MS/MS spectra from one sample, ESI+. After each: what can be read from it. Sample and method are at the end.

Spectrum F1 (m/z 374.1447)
(339.1075,999) C16H19O8+ (loss of H2O + NH3);
(293.1023,648) C15H17O6+ (loss of CH7NO3);
(321.0968,592) C16H17O7+ (loss of 2 H2O + NH3);
(311.1129,498) C15H19O7+ (loss of CH5NO2);
(275.0917,394) C15H15O5+ (loss of CH9NO4);
(357.1150,387);
(247.0965,351) C14H15O4+;
(321.1331,322);
(265.1073,301) C14H17O5+;
(339.1444,288);
(203.1066,223) C13H15O2+;
(279.0867,214) C14H15O6+ (loss of C2H9NO3);
(231.1014,202) C14H15O3+;
(229.0852,193);
(275.1277,192);
(189.0912,192) C12H13O2+;
(303.1230,191);
(233.0801,186)
Assignment: Likely formula C16H20O9 ([M+NH4]+, ion C16H24NO9+). Estimated probability 0.99. RT = 3.1 min

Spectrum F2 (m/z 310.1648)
(310.1647,999) C16H24NO5+ precursor;
(88.0399,248) C3H6NO2+;
(292.1185,141);
(250.1441,139) C14H20NO3+ (loss of C2H4O2);
(192.1020,108) C11H14NO2+;
(252.1230,90) C13H18NO4+ (loss of C3H6O);
(164.0933,87);
(165.0910,78) C10H13O2+;
(149.0962,73) C10H13O+;
(278.1028,59);
(191.1064,56) C12H15O2+;
(264.1214,54);
(292.0822,54);
(246.1119,54);
(160.0753,51) C10H10NO+;
(232.0965,50) C13H14NO3+ (loss of C3H10O2);
(266.1581,48);
(293.1488,46)
Assignment: Ion formula C16H24NO5+; adduct and structure open. Estimated probability 1.00. RT = 3.1 min

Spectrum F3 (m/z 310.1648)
(310.1651,999) C16H24NO5+ precursor;
(88.0399,275) C3H6NO2+;
(250.1441,157) C14H20NO3+ (loss of C2H4O2);
(192.1020,115) C11H14NO2+;
(252.1231,97) C13H18NO4+ (loss of C3H6O);
(165.0911,89) C10H13O2+;
(292.1185,82);
(149.0963,69) C10H13O+;
(191.1063,56) C12H15O2+;
(208.1333,55) C12H18NO2+;
(160.0756,50) C10H10NO+;
(132.0808,48) C9H10N+;
(190.1227,40) C12H16NO+;
(246.1123,39) C14H16NO3+ (loss of C2H8O2);
(278.1029,39);
(292.0822,38);
(264.1238,38) C14H18NO4+ (loss of C2H6O);
(268.1547,37) C14H22NO4+ (loss of C2H2O)
Assignment: Ion formula C16H24NO5+; adduct and structure open. Estimated probability 1.00. RT = 3.2 min

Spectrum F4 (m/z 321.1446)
(321.1452,999) C16H21N2O5+ precursor;
(303.1339,203) C16H19N2O4+ (loss of H2O);
(289.1187,196) C15H17N2O4+ (loss of CH4O);
(261.1234,119) C14H17N2O3+ (loss of C2H4O2);
(289.0823,73);
(245.1285,60) C14H17N2O2+ (loss of C2H4O3);
(303.0961,54);
(277.1552,51) C15H21N2O3+ (loss of CO2);
(271.1083,49) C15H15N2O3+ (loss of CH6O2);
(275.1374,49);
(243.1150,47);
(215.1043,36);
(304.1197,31) C16H18NO5+ (loss of NH3);
(145.1013,30);
(257.0896,30);
(173.0959,28);
(187.1115,28) C13H15O+;
(285.1206,28)
Assignment: Ion formula C16H21N2O5+; adduct and structure open. Estimated probability 0.96. RT = 3.2 min

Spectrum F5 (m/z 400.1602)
(365.1234,999) C18H21O8+ (loss of H2O + NH3);
(319.1178,685) C17H19O6+ (loss of CH7NO3);
(347.1128,619) C18H19O7+ (loss of 2 H2O + NH3);
(383.1340,614) C18H23O9+ (loss of NH3);
(301.1072,437) C17H17O5+ (loss of CH9NO4);
(337.1292,392) C17H21O7+ (loss of CH5NO2);
(127.0393,367) C6H7O3+;
(155.0342,341) C7H7O4+;
(111.0444,330) C6H7O2+;
(273.1125,327) C16H17O4+;
(99.0448,285) C5H7O2+;
(400.1579,269) C18H26NO9+ precursor;
(255.1011,245);
(347.1496,239);
(187.0602,236) C8H11O5+;
(329.1018,221) C18H17O6+ (loss of H9NO3);
(365.1605,219);
(259.0966,214) C15H15O4+
Assignment: Ion formula C18H26NO9+; adduct and structure open. Estimated probability 1.00. RT = 3.3 min

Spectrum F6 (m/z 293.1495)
(293.1505,999) C15H21N2O4+ precursor;
(275.1390,269) C15H19N2O3+ (loss of H2O);
(261.1239,101) C14H17N2O3+ (loss of CH4O);
(275.1028,82);
(136.0758,56) C8H10NO+;
(233.1299,56) C13H17N2O2+ (loss of C2H4O2);
(276.1234,52) C15H18NO4+ (loss of NH3);
(138.0915,52) C8H12NO+;
(243.1129,50) C14H15N2O2+ (loss of CH6O2);
(206.1051,44) C11H14N2O2+•;
(248.1279,43) C14H18NO3+ (loss of CH3NO);
(130.0866,38) C6H12NO2+;
(216.1024,37) C13H14NO2+ (loss of C2H7NO2);
(247.1434,37);
(146.0604,34) C9H8NO+;
(124.0760,33) C7H10NO+;
(152.0709,31) C8H10NO2+;
(217.0974,31) C12H13N2O2+ (loss of C3H8O2)
Assignment: Ion formula C15H21N2O4+; adduct and structure open. Estimated probability 1.00. RT = 3.2 min

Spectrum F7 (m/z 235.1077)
(175.0868,999) C10H11N2O+ (loss of C2H4O2);
(235.1102,818) C12H15N2O3+ precursor;
(158.0601,413) C10H8NO+ (loss of C2H7NO2);
(203.1179,251);
(217.1343,208);
(217.0997,205);
(130.0653,194) C9H8N+;
(157.0761,122) C10H9N2+ (loss of C2H6O3);
(132.0446,118) C8H6NO+;
(189.0067,117);
(218.0814,113) C12H12NO3+ (loss of NH3);
(203.0823,70) C11H11N2O2+ (loss of CH4O);
(189.0883,59);
(145.1013,55);
(161.0955,49) C11H13O+ (loss of CH2N2O2);
(119.0860,49) C9H11+;
(190.0862,47) C11H12NO2+ (loss of CH3NO);
(147.0811,47) C10H11O+ (loss of C2H4N2O2)
Assignment: Likely formula C12H14N2O3 ([M+H]+, ion C12H15N2O3+). Estimated probability 0.88. RT = 3.1 min.
Ranked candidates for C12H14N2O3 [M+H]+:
  15% COC(=O)C(N)CC1C(=O)Nc2ccccc21 (in silico)
  5% COC(=O)CC1c2ccccc2NC(=O)C1N
  5% COC(=O)C1CC2c3ccccc3NOC2N1
  5% COC(=O)C1CC2(O)c3ccccc3NC2N1
  70% not listed

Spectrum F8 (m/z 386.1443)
(351.1079,999) C17H19O8+ (loss of H2O + NH3);
(333.0966,670);
(369.1148,650);
(305.1022,645) C16H17O6+ (loss of CH7NO3);
(323.1120,630);
(351.1447,488);
(333.1338,452);
(259.0968,324) C15H15O4+;
(169.0498,296) C8H9O4+;
(287.1255,295);
(287.0931,285) C16H15O5+ (loss of CH9NO4);
(139.0389,271) C7H7O3+;
(245.0809,265) C14H13O4+;
(368.1331,248);
(111.0444,244) C6H7O2+;
(315.1223,236);
(305.1382,231);
(277.1077,229) C15H17O5+
Assignment: Likely formula C17H20O9 ([M+NH4]+, ion C17H24NO9+). Estimated probability 0.92. RT = 3.1 min

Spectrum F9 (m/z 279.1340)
(279.1345,999) C14H19N2O4+ precursor;
(147.0917,823) C9H11N2+;
(247.1080,373) C13H15N2O3+ (loss of CH4O);
(261.1236,224) C14H17N2O3+ (loss of H2O);
(248.0919,144) C13H14NO4+ (loss of CH5N);
(203.1183,117) C12H15N2O+ (loss of C2H4O3);
(247.1445,89);
(234.1128,70) C13H16NO3+ (loss of CH3NO);
(262.1075,58) C14H16NO4+ (loss of NH3);
(216.1022,54) C13H14NO2+ (loss of CH5NO2);
(219.1129,53) C12H15N2O2+ (loss of C2H4O2);
(124.0761,52) C7H10NO+;
(233.1284,51) C13H17N2O2+ (loss of CH2O2);
(261.1592,50);
(145.1010,40);
(173.0951,40);
(235.1444,39) C13H19N2O2+ (loss of CO2);
(261.0869,39)
Assignment: Ion formula C14H19N2O4+; adduct and structure open. Estimated probability 0.95. RT = 3.3 min

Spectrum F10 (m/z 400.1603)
(365.1241,999) C18H21O8+ (loss of H2O + NH3);
(347.1129,639) C18H19O7+ (loss of 2 H2O + NH3);
(383.1351,606) C18H23O9+ (loss of NH3);
(127.0393,504) C6H7O3+;
(319.1179,500) C17H19O6+ (loss of CH7NO3);
(155.0339,446) C7H7O4+;
(111.0444,404) C6H7O2+;
(99.0446,379) C5H7O2+;
(301.1073,377) C17H17O5+ (loss of CH9NO4);
(337.1298,354) C17H21O7+ (loss of CH5NO2);
(173.0448,282) C7H9O5+;
(83.0498,258) C5H7O+;
(85.0289,258) C4H5O2+;
(273.1122,242) C16H17O4+;
(255.1013,237) C16H15O3+;
(347.1500,234);
(187.0605,223) C8H11O5+;
(87.0446,223) C4H7O2+
Assignment: Ion formula C18H26NO9+; adduct and structure open. Estimated probability 1.00. RT = 3.2 min

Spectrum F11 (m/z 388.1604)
(353.1240,999) C17H21O8+ (loss of H2O + NH3);
(335.1128,778) C17H19O7+ (loss of 2 H2O + NH3);
(307.1181,591) C16H19O6+ (loss of CH7NO3);
(289.1074,581) C16H17O5+ (loss of CH9NO4);
(353.0863,412);
(371.1351,380) C17H23O9+ (loss of NH3);
(307.0819,361) C15H15O7+ (loss of C2H11NO2);
(325.1286,348) C16H21O7+ (loss of CH5NO2);
(317.1023,322) C17H17O6+ (loss of H9NO3);
(261.1126,300) C15H17O4+;
(325.0916,284) C15H17O8+ (loss of C2H9NO);
(275.0921,252) C15H15O5+;
(335.0758,250);
(247.0958,243);
(161.0597,240) C10H9O2+;
(371.0913,230);
(293.1027,214) C15H17O6+ (loss of C2H9NO3);
(243.1021,209) C15H15O3+
Assignment: Likely formula C17H22O9 ([M+NH4]+, ion C17H26NO9+). Estimated probability 0.97. RT = 3.0 min

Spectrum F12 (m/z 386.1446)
(351.1078,999) C17H19O8+ (loss of H2O + NH3);
(169.0497,877) C8H9O4+;
(139.0391,652) C7H7O3+;
(369.1157,619);
(305.1024,599) C16H17O6+ (loss of CH7NO3);
(333.0969,550) C17H17O7+ (loss of 2 H2O + NH3);
(333.1339,464);
(323.1130,460) C16H19O7+ (loss of CH5NO2);
(351.1455,402);
(111.0446,328) C6H7O2+;
(259.0968,295) C15H15O4+;
(277.1078,273) C15H17O5+;
(368.1327,265);
(287.0875,263);
(287.1267,258);
(101.0602,249) C5H9O2+;
(305.1379,241);
(291.0864,226) C15H15O6+ (loss of C2H9NO3)
Assignment: Likely formula C17H20O9 ([M+NH4]+, ion C17H24NO9+). Estimated probability 0.95. RT = 3.1 min

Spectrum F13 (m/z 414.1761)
(169.0496,999) C8H9O4+;
(379.1418,447);
(201.0755,416) C9H13O5+;
(379.1034,416);
(361.1304,352);
(155.0340,333) C7H7O4+;
(141.0549,300) C7H9O3+;
(127.0393,296) C6H7O3+;
(333.0980,293) C17H17O7+ (loss of C2H11NO2);
(111.0445,285) C6H7O2+;
(75.0448,277) C3H7O2+;
(333.1350,267) C18H21O6+ (loss of CH7NO3);
(99.0446,254) C5H7O2+;
(361.0919,254);
(397.1156,239);
(239.0548,230) C11H11O6+;
(351.1056,226);
(315.1243,218) C18H19O5+ (loss of CH9NO4)
Assignment: Likely formula C19H24O9 ([M+NH4]+, ion C19H28NO9+). Estimated probability 0.99. RT = 3.2 min

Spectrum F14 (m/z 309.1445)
(309.1450,999) C15H21N2O5+ precursor;
(291.1337,408) C15H19N2O4+ (loss of H2O);
(277.1187,214) C14H17N2O4+ (loss of CH4O);
(292.1186,148) C15H18NO5+ (loss of NH3);
(246.1126,142) C14H16NO3+ (loss of CH5NO2);
(263.1370,94);
(291.0969,89);
(138.0914,87) C8H12NO+;
(124.0759,84) C7H10NO+;
(264.1224,83);
(231.1125,81) C13H15N2O2+ (loss of C2H6O3);
(245.1198,79);
(249.0901,75);
(249.1255,75);
(273.1189,70);
(189.0898,69);
(175.1116,68) C12H15O+;
(274.1081,67) C15H16NO4+ (loss of H2O + NH3)
Assignment: Ion formula C15H21N2O5+; adduct and structure open. Estimated probability 0.99. RT = 3.3 min

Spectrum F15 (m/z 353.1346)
(214.0710,999) C9H12NO5+;
(130.0864,692) C6H12NO2+;
(84.0450,554) C4H6NO+;
(102.0555,366) C4H8NO2+;
(353.1328,331) C16H21N2O7+ precursor;
(335.1216,268);
(231.0973,154) C9H15N2O5+;
(335.1595,152);
(148.0605,136) C5H10NO4+;
(96.0449,132) C5H6NO+;
(307.1259,114);
(321.1450,112);
(126.0552,111) C6H8NO2+;
(289.1118,106);
(321.1079,100) C15H17N2O6+ (loss of CH4O);
(168.0653,95) C8H10NO3+;
(112.0760,92) C6H10NO+;
(275.1003,83)
Assignment: Likely formula C16H20N2O7 ([M+H]+, ion C16H21N2O7+). Estimated probability 0.80. RT = 3.1 min

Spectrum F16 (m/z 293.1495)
(293.1505,999) C15H21N2O4+ precursor;
(275.1389,209) C15H19N2O3+ (loss of H2O);
(261.1237,96) C14H17N2O3+ (loss of CH4O);
(275.1033,83);
(276.1236,49) C15H18NO4+ (loss of NH3);
(233.1302,48);
(248.1277,47);
(136.0760,38) C8H10NO+;
(247.1433,34);
(243.1124,31);
(249.1597,30) C14H21N2O2+ (loss of CO2);
(124.0759,27) C7H10NO+;
(88.0762,26) C4H10NO+;
(233.0919,26) C12H13N2O3+ (loss of C3H8O);
(231.1505,26) C14H19N2O+ (loss of CH2O3);
(261.0876,25);
(130.0863,25) C6H12NO2+;
(230.1179,24) C14H16NO2+ (loss of CH5NO2)
Assignment: Ion formula C15H21N2O4+; adduct and structure open. Estimated probability 0.98. RT = 3.1 min

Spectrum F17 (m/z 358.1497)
(323.1132,999) C16H19O7+ (loss of H2O + NH3);
(305.1028,625) C16H17O6+ (loss of 2 H2O + NH3);
(277.1078,571) C15H17O5+ (loss of CH7NO3);
(341.1226,568);
(295.1187,449) C15H19O6+ (loss of CH5NO2);
(259.0972,376) C15H15O4+ (loss of CH9NO4);
(231.1010,260);
(249.1129,252) C14H17O4+;
(358.1483,247) C16H24NO8+ precursor;
(323.1494,230);
(305.1388,216);
(217.0870,208) C13H13O3+;
(340.1355,206);
(189.0912,204) C12H13O2+;
(203.1069,178) C13H15O2+;
(287.0916,175) C16H15O5+ (loss of H9NO3);
(245.0805,170) C14H13O4+;
(261.1124,164) C15H17O4+ (loss of CH7NO4)
Assignment: Ion formula C16H24NO8+; adduct and structure open. Estimated probability 1.00. RT = 3.2 min

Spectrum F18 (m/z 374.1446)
(339.1079,999) C16H19O8+ (loss of H2O + NH3);
(293.1025,658) C15H17O6+ (loss of CH7NO3);
(321.0976,629) C16H17O7+ (loss of 2 H2O + NH3);
(311.1135,522) C15H19O7+ (loss of CH5NO2);
(357.1155,495);
(275.0919,474) C15H15O5+ (loss of CH9NO4);
(247.0969,369) C14H15O4+;
(339.1446,323);
(265.1076,314) C14H17O5+;
(321.1336,292);
(233.0806,281) C13H13O4+;
(229.0859,230) C14H13O3+;
(275.1280,229);
(303.0866,221) C16H15O6+ (loss of H9NO3);
(231.1010,219);
(303.1231,215);
(293.1381,213);
(205.0862,210) C12H13O3+
Assignment: Likely formula C16H20O9 ([M+NH4]+, ion C16H24NO9+). Estimated probability 0.99. RT = 3.2 min

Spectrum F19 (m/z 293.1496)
(293.1507,999) C15H21N2O4+ precursor;
(275.1393,272) C15H19N2O3+ (loss of H2O);
(261.1241,124) C14H17N2O3+ (loss of CH4O);
(130.0864,79) C6H12NO2+;
(275.1026,73);
(276.1238,66) C15H18NO4+ (loss of NH3);
(248.1279,59) C14H18NO3+ (loss of CH3NO);
(233.1303,59);
(247.1463,52);
(136.0758,48) C8H10NO+;
(243.1133,45) C14H15N2O2+ (loss of CH6O2);
(127.0394,44) C6H7O3+;
(124.0761,36) C7H10NO+;
(261.0879,36);
(85.0291,33) C4H5O2+;
(257.1278,31);
(159.0807,31) C11H11O+;
(258.1127,29) C15H16NO3+ (loss of H2O + NH3)
Assignment: Ion formula C15H21N2O4+; adduct and structure open. Estimated probability 1.00. RT = 3.3 min

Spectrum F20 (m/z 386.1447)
(351.1082,999) C17H19O8+ (loss of H2O + NH3);
(369.1147,675);
(305.1023,669) C16H17O6+ (loss of CH7NO3);
(333.0969,614) C17H17O7+ (loss of 2 H2O + NH3);
(323.1129,604) C16H19O7+ (loss of CH5NO2);
(333.1336,581);
(351.1447,534);
(287.0919,394) C16H15O5+ (loss of CH9NO4);
(259.0970,348) C15H15O4+;
(287.1281,337);
(305.1387,320);
(243.1019,267) C15H15O3+;
(369.1556,252);
(215.1063,252) C14H15O2+;
(368.1288,251);
(315.1227,246);
(217.0863,240) C13H13O3+;
(231.1017,240) C14H15O3+
Assignment: Likely formula C17H20O9 ([M+NH4]+, ion C17H24NO9+). Estimated probability 0.95. RT = 3.3 min

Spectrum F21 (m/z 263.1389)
(263.1393,999) C14H19N2O3+ precursor;
(245.1284,198) C14H17N2O2+ (loss of H2O);
(231.1129,117) C13H15N2O2+ (loss of CH4O);
(203.1203,44);
(245.0917,37);
(217.1368,33);
(120.0811,32) C8H10N+;
(116.0709,32) C5H10NO2+;
(201.1398,27) C13H17N2+ (loss of CH2O3);
(246.1130,24) C14H16NO3+ (loss of NH3);
(203.0845,19);
(231.0778,18);
(227.1187,17) C14H15N2O+ (loss of 2 H2O);
(218.1191,16);
(143.0859,16) C11H11+;
(189.1023,14) C11H13N2O+ (loss of C3H6O2);
(175.1120,14) C12H15O+ (loss of C2H4N2O2);
(93.0703,14) C7H9+
Assignment: Ion formula C14H19N2O3+; adduct and structure open. Estimated probability 1.00. RT = 3.2 min

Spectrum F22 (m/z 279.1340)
(279.1348,999) C14H19N2O4+ precursor;
(147.0917,248) C9H11N2+;
(261.1238,242) C14H17N2O3+ (loss of H2O);
(247.1082,232) C13H15N2O3+ (loss of CH4O);
(233.1311,72);
(248.0918,68) C13H14NO4+ (loss of CH5N);
(202.1228,66) C13H16NO+ (loss of CH3NO3);
(247.1446,64);
(234.1119,58);
(203.1185,57) C12H15N2O+ (loss of C2H4O3);
(219.1163,56);
(262.1081,53) C14H16NO4+ (loss of NH3);
(124.0758,49) C7H10NO+;
(262.1448,46);
(229.0976,45) C13H13N2O2+ (loss of CH6O2);
(176.1073,42) C11H14NO+;
(216.1020,38) C13H14NO2+ (loss of CH5NO2);
(261.0869,37)
Assignment: Ion formula C14H19N2O4+; adduct and structure open. Estimated probability 0.95. RT = 3.2 min

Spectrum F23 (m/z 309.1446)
(309.1451,999) C15H21N2O5+ precursor;
(291.1337,364) C15H19N2O4+ (loss of H2O);
(265.1545,340) C14H21N2O3+ (loss of CO2);
(151.0615,246);
(247.1442,221) C14H19N2O2+ (loss of CH2O3);
(230.1175,161) C14H16NO2+ (loss of CH5NO3);
(277.1189,160) C14H17N2O4+ (loss of CH4O);
(291.0971,132);
(263.1386,132);
(202.1225,108) C13H16NO+;
(292.1187,103) C15H18NO5+ (loss of NH3);
(160.0756,92) C10H10NO+;
(162.0911,87) C10H12NO+;
(246.1127,82) C14H16NO3+ (loss of CH5NO2);
(231.1125,79) C13H15N2O2+ (loss of C2H6O3);
(248.1279,79) C14H18NO3+ (loss of CH3NO2);
(138.0913,76) C8H12NO+;
(273.1222,75)
Assignment: Ion formula C15H21N2O5+; adduct and structure open. Estimated probability 1.00. RT = 3.1 min

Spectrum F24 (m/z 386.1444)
(351.1075,999) C17H19O8+ (loss of H2O + NH3);
(369.1154,629);
(333.0967,577) C17H17O7+ (loss of 2 H2O + NH3);
(305.1026,569) C16H17O6+ (loss of CH7NO3);
(333.1338,569);
(351.1449,557);
(323.1132,499) C16H19O7+ (loss of CH5NO2);
(287.1279,329);
(386.1423,300) C17H24NO9+ precursor;
(305.1386,300);
(259.0962,295) C15H15O4+;
(315.1228,294);
(287.0919,286) C16H15O5+ (loss of CH9NO4);
(277.1076,253) C15H17O5+;
(368.1317,229);
(245.0805,217) C14H13O4+;
(369.1617,214);
(215.1062,211) C14H15O2+
Assignment: Likely formula C17H20O9 ([M+NH4]+, ion C17H24NO9+). Estimated probability 0.95. RT = 3.3 min

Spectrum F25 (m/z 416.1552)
(381.1188,999) C18H21O9+ (loss of H2O + NH3);
(363.1077,830) C18H19O8+ (loss of 2 H2O + NH3);
(335.1131,729) C17H19O7+ (loss of CH7NO3);
(317.1023,516) C17H17O6+ (loss of CH9NO4);
(399.1272,495);
(353.1241,467) C17H21O8+ (loss of CH5NO2);
(289.1080,434) C16H17O5+;
(363.1460,347);
(381.1567,288);
(345.0985,280) C18H17O7+ (loss of H9NO3);
(321.0973,255) C16H17O7+ (loss of C2H9NO3);
(303.0870,251) C16H15O6+;
(345.1345,242);
(275.0920,242) C15H15O5+;
(317.1391,241);
(271.0975,233) C16H15O4+;
(307.1182,230) C16H19O6+;
(245.1179,230) C15H17O3+
Assignment: Ion formula C18H26NO10+; adduct and structure open. Estimated probability 1.00. RT = 3.3 min

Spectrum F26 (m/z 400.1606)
(365.1243,999) C18H21O8+ (loss of H2O + NH3);
(319.1180,615) C17H19O6+ (loss of CH7NO3);
(347.1131,588) C18H19O7+ (loss of 2 H2O + NH3);
(383.1356,573) C18H23O9+ (loss of NH3);
(127.0391,465) C6H7O3+;
(301.1068,433);
(155.0340,382) C7H7O4+;
(365.0859,355);
(337.1292,329) C17H21O7+ (loss of CH5NO2);
(329.1020,279) C18H17O6+ (loss of H9NO3);
(111.0444,271) C6H7O2+;
(99.0445,270) C5H7O2+;
(273.1127,258) C16H17O4+;
(187.0603,236) C8H11O5+;
(347.1495,217);
(85.0290,206) C4H5O2+;
(255.1009,197);
(319.0815,196) C16H15O7+ (loss of C2H11NO2)
Assignment: Likely formula C18H22O9 ([M+NH4]+, ion C18H26NO9+). Estimated probability 0.95. RT = 3.1 min

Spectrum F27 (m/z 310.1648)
(310.1656,999) C16H24NO5+ precursor;
(88.0399,283) C3H6NO2+;
(250.1437,162) C14H20NO3+ (loss of C2H4O2);
(192.1019,107) C11H14NO2+;
(252.1230,106) C13H18NO4+ (loss of C3H6O);
(165.0911,85) C10H13O2+;
(149.0962,78) C10H13O+;
(132.0809,61) C9H10N+;
(191.1066,59) C12H15O2+;
(208.1333,50) C12H18NO2+;
(160.0757,47) C10H10NO+;
(190.1226,40) C12H16NO+;
(268.1544,38) C14H22NO4+ (loss of C2H2O);
(232.1334,32) C14H18NO2+ (loss of C2H6O3);
(292.1196,31);
(105.0703,30) C8H9+;
(80.0502,27) C5H6N+;
(172.1121,26) C12H14N+
Assignment: Ion formula C16H24NO5+; adduct and structure open. Estimated probability 1.00. RT = 3.3 min

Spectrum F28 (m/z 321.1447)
(321.1458,999) C16H21N2O5+ precursor;
(303.1338,208) C16H19N2O4+ (loss of H2O);
(289.1191,125) C15H17N2O4+ (loss of CH4O);
(303.0970,83);
(275.1371,58);
(261.1235,45) C14H17N2O3+ (loss of C2H4O2);
(289.0826,44);
(259.1454,41) C15H19N2O2+ (loss of CH2O3);
(304.1189,38) C16H18NO5+ (loss of NH3);
(275.0998,37);
(277.1548,35) C15H21N2O3+ (loss of CO2);
(215.1073,32) C14H15O2+;
(271.1084,31) C15H15N2O3+ (loss of CH6O2);
(285.1214,31);
(258.1121,30);
(157.1013,29) C12H13+;
(187.1117,29) C13H15O+;
(257.0901,27)
Assignment: Ion formula C16H21N2O5+; adduct and structure open. Estimated probability 0.96. RT = 3.0 min

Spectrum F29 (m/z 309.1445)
(309.1451,999) C15H21N2O5+ precursor;
(291.1337,351) C15H19N2O4+ (loss of H2O);
(291.0972,195);
(277.1187,170) C14H17N2O4+ (loss of CH4O);
(292.1186,117) C15H18NO5+ (loss of NH3);
(246.1126,111) C14H16NO3+ (loss of CH5NO2);
(263.1406,107) C14H19N2O3+ (loss of CH2O2);
(138.0915,96) C8H12NO+;
(273.1203,76);
(231.1122,75);
(124.0761,72) C7H10NO+;
(259.1080,64) C14H15N2O3+ (loss of CH6O2);
(249.1256,60);
(189.0904,59);
(203.1051,58);
(291.1698,55);
(140.0705,53) C7H10NO2+;
(264.1226,53)
Assignment: Ion formula C15H21N2O5+; adduct and structure open. Estimated probability 0.99. RT = 3.2 min

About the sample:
Source given for the study: environmental samples
Mass spectrometer: Q Exactive
Preparation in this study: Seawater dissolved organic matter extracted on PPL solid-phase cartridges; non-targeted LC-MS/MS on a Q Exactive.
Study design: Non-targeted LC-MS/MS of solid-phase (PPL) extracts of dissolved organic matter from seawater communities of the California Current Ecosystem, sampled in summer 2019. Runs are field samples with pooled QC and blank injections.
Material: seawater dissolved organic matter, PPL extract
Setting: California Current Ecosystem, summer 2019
Extract: PPL solid-phase extraction
Study: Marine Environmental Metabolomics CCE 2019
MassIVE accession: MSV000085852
